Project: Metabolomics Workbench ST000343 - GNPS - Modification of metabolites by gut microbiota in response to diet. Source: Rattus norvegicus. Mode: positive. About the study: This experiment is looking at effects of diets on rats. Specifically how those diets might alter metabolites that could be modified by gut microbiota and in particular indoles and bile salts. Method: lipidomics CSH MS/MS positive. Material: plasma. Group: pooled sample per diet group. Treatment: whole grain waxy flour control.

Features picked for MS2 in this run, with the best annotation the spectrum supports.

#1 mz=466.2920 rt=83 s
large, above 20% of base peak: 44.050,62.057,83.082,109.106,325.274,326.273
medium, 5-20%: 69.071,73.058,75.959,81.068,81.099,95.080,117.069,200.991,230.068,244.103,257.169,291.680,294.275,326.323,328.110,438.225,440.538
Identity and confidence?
Fragment formulas: 117.069 C9H9+, 69.071 C5H9+. [M+H]+ of LPE 17:1, C22H44NO7P (rule-based lipid annotation).

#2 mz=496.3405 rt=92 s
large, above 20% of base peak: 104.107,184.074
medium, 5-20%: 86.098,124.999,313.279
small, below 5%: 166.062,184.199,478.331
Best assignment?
Peaks explained: 124.999 C2H6O4P+, 104.107 C5H14NO+. Fragments are those of a lysophosphatidylcholine. Mass fits LPC 16:0, C24H50NO7P, as [M+H]+.

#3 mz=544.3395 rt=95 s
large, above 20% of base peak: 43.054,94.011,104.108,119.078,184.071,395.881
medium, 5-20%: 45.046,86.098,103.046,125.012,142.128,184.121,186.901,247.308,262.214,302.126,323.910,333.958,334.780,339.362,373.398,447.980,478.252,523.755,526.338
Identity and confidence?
LPC 20:4, C28H50NO7P, [M+H]+; lysophosphatidylcholine by its class-specific fragments.

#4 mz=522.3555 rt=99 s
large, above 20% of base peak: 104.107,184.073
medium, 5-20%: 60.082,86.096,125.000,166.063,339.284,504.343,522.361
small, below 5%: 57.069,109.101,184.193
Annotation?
Assigned ions: 504.343 C26H51NO6P+, 184.073 C5H15NO4P+, 166.063 C5H13NO3P+, 125.000 C2H6O4P+, 104.107 C5H14NO+, 86.096 C5H12N+. LPC 18:1, C26H52NO7P, [M+H]+; lysophosphatidylcholine by its class-specific fragments.

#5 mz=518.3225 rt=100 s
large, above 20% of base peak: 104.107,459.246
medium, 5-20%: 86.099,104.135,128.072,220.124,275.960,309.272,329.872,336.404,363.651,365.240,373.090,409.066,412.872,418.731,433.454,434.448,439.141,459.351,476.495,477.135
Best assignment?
Peaks explained: 459.246 C21H41NaO7P+, 104.107 C5H14NO+. [M+Na]+ of LPC 16:0, C24H50NO7P. Confidence 0.92.

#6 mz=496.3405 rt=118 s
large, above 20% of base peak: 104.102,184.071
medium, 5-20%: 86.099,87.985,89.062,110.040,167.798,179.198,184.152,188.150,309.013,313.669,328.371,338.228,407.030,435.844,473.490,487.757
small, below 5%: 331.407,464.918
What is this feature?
Composition C24H51NO7P+; not identified further. Class: Glycerophospholipids. Confidence 0.99.

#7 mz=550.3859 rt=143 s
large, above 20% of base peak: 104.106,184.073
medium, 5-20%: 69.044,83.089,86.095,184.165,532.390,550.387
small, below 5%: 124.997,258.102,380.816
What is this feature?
Main product ions: 184.073 C5H15NO4P+, 104.106 C5H14NO+. LPC 20:1, C28H56NO7P, [M+H]+; lysophosphatidylcholine by its class-specific fragments.

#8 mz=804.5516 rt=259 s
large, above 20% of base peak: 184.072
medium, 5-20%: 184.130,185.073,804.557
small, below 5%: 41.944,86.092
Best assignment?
PC 38:7, C46H78NO8P, [M+H]+; phosphatidylcholine by its class-specific fragments. Sum composition; the individual chains are not resolved.

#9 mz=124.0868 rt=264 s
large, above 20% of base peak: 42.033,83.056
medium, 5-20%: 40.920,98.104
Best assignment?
Composition C6H10N3+; not identified further. Class: Organonitrogen compounds. Confidence 0.92.

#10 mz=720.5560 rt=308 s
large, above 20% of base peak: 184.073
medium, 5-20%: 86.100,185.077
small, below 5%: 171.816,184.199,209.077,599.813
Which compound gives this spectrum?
PC 31:0, C39H78NO8P, [M+H]+; phosphatidylcholine by its class-specific fragments.

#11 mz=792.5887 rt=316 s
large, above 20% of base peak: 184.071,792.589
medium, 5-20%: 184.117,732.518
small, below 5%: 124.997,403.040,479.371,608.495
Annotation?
[M+H]+ of PC O-38:6, C46H82NO7P (rule-based lipid annotation).

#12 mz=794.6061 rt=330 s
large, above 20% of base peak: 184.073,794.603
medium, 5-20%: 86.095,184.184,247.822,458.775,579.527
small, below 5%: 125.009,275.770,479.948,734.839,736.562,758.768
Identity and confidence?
Fragments: 736.562 C43H79NO6P+, 184.073 C5H15NO4P+, 86.095 C5H12N+. Level 3: PC O-38:5 | C46H84NO7P | [M+H]+. Sum composition; the individual chains are not resolved.

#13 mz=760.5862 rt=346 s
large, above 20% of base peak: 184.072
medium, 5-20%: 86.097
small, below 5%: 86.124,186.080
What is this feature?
Main product ions: 184.072 C5H15NO4P+, 86.097 C5H12N+. Lipid: PC 34:1 (C42H82NO8P, [M+H]+).

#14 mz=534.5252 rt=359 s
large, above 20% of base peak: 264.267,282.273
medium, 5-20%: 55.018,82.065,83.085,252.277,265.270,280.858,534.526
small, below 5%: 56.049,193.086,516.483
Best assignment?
Fragments: 264.267 C18H34N+, 83.085 C6H11+, 82.065 C5H8N+, 56.049 C3H6N+, 55.018 C3H3O+. Lipid: Cer 18:1;O2/17:0 (C35H69NO3, [M+H-H2O]+). Double-bond positions are not determined.

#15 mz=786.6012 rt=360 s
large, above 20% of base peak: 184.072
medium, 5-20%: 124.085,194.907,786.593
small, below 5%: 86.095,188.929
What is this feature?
Fragment formulas: 184.072 C5H15NO4P+, 86.095 C5H12N+. PC 36:2, C44H84NO8P, [M+H]+; phosphatidylcholine by its class-specific fragments.

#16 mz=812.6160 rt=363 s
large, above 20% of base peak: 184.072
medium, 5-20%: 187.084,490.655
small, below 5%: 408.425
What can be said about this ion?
PC 38:3, C46H86NO8P, [M+H]+; phosphatidylcholine by its class-specific fragments.

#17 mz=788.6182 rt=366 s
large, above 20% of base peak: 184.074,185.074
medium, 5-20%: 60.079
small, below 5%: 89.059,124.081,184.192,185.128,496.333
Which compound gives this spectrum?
Fragments are those of a phosphatidylcholine. Mass fits PC 36:1, C44H86NO8P, as [M+H]+. Only the total of carbons and double bonds is known.

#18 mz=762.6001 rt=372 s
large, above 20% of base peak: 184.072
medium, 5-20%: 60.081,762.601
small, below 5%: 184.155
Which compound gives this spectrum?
Fragments: 184.072 C5H15NO4P+, 60.081 C3H10N+. Level 3: PC 34:0 | C42H84NO8P | [M+H]+. Only the total of carbons and double bonds is known.

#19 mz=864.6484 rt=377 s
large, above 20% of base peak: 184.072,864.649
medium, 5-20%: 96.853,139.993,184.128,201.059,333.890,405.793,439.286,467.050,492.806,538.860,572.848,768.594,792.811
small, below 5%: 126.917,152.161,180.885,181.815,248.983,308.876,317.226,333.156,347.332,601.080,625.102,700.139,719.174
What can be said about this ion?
Level 3: PC 42:5 | C50H90NO8P | [M+H]+. Only the total of carbons and double bonds is known.

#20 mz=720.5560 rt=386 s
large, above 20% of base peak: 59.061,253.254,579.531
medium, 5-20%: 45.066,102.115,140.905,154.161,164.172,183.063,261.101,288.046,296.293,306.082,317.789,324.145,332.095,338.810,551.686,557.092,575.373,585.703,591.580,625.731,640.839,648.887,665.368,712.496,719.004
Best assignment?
Fragment formulas: 579.531 C37H71O4+, 296.293 C19H38NO+. [M+H]+ of PE 34:0, C39H78NO8P (rule-based lipid annotation). Sum composition; the individual chains are not resolved.

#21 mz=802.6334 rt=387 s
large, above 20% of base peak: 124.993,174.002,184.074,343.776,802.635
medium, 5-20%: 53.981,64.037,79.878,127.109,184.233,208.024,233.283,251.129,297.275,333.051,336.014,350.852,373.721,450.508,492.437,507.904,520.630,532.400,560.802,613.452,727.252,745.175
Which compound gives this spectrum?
Level 3: PC 37:1 | C45H88NO8P | [M+H]+. Only the total of carbons and double bonds is known.

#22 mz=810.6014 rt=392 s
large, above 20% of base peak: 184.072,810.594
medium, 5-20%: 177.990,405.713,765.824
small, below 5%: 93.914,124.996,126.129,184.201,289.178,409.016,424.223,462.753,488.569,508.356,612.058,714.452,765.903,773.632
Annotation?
Fragment formulas: 184.072 C5H15NO4P+, 177.990 C4H5NO5P+. [M+H]+ of PC 38:4, C46H84NO8P (rule-based lipid annotation). Only the total of carbons and double bonds is known.
